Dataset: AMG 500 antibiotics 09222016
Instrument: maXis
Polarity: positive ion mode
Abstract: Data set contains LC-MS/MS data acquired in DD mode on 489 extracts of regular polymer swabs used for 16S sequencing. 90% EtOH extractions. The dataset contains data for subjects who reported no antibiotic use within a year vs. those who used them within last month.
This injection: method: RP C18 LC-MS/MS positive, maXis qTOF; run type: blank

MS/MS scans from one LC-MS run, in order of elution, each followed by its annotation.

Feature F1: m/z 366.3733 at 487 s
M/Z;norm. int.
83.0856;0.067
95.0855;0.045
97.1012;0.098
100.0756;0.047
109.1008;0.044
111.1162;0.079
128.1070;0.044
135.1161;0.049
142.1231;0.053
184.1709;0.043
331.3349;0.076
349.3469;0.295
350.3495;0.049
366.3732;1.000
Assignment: Main product ions: 349.3469 C24H45O+, 331.3349 C24H43+, 142.1231 C8H16NO+, 111.1162 C8H15+, 97.1012 C7H13+, 83.0856 C6H11+. C24H48NO+; most likely C24H47NO as [M+H]+. No structure assigned. Likely class: Fatty Acyls.

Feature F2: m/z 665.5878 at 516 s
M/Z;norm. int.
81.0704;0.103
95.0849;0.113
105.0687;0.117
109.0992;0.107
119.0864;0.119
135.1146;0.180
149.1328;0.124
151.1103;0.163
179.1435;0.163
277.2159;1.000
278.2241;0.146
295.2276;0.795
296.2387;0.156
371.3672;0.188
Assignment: Fragment formulas: 371.3672 C27H47+, 295.2276 C18H31O3+, 277.2159 C18H29O2+, 179.1435 C12H19O+, 149.1328 C11H17+, 119.0864 C9H11+. C45H77O3+; most likely C45H76O3 as [M+H]+. No structure assigned. Likely class: Steroids and steroid derivatives.

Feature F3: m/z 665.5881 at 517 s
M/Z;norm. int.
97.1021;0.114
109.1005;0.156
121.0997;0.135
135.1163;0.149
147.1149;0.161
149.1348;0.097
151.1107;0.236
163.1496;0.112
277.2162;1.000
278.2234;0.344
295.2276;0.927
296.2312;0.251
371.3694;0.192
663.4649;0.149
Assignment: Fragment formulas: 295.2276 C18H31O3+, 277.2162 C18H29O2+, 151.1107 C10H15O+. C45H77O3+; most likely C45H76O3 as [M+H]+. No structure assigned. Likely class: Steroids and steroid derivatives.

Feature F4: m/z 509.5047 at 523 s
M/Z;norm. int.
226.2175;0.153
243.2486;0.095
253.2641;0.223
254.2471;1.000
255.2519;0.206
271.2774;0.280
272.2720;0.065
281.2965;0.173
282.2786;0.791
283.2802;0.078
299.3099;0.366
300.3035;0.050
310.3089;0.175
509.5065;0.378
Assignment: C32H65N2O2+; most likely C32H64N2O2 as [M+H]+. No structure assigned. Likely class: Fatty Acyls.
Ranked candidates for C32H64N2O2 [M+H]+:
  N-[2-(tetradecanoylamino)ethyl]hexadecanamide, CCCCCCCCCCCCCCCC(=O)NCCNC(=O)CCCCCCCCCCCCC 0.50
  something else 0.50

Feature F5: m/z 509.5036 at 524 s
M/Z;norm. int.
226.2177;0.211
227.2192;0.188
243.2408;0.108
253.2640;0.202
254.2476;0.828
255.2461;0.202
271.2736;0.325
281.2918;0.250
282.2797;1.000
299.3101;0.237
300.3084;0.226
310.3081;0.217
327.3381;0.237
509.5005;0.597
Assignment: Main product ions: 282.2797 C18H36NO+, 254.2476 C16H32NO+. C32H65N2O2+; most likely C32H64N2O2 as [M+H]+. No structure assigned. Likely class: Fatty Acyls.
Ranked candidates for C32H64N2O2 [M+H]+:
  N-[2-(tetradecanoylamino)ethyl]hexadecanamide, CCCCCCCCCCCCCCCC(=O)NCCNC(=O)CCCCCCCCCCCCC 0.50
  something else 0.50

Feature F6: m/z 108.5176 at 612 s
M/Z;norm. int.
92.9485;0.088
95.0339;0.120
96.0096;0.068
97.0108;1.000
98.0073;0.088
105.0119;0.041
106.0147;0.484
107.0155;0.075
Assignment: Not annotated.

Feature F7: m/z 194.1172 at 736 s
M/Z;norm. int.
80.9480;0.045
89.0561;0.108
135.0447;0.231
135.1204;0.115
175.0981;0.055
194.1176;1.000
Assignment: C11H16NO2+; most likely C11H15NO2 as [M+H]+. No structure assigned.
Ranked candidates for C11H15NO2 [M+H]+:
  1,3-Benzodioxolylbutanamine, CCC(N)Cc1ccc2c(c1)OCO2 0.09
  N-ethyl-2-methoxy-N-methylbenzamide, CCN(C)C(=O)c1ccccc1OC 0.04
  N-(1,3-benzodioxol-5-ylmethyl)propan-2-amine, CC(C)NCc1ccc2c(c1)OCO2 0.04
  something else 0.83

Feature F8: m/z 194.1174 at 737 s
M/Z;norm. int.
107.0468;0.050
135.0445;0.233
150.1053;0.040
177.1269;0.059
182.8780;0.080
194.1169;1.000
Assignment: Composition C11H16NO2+; not identified further.
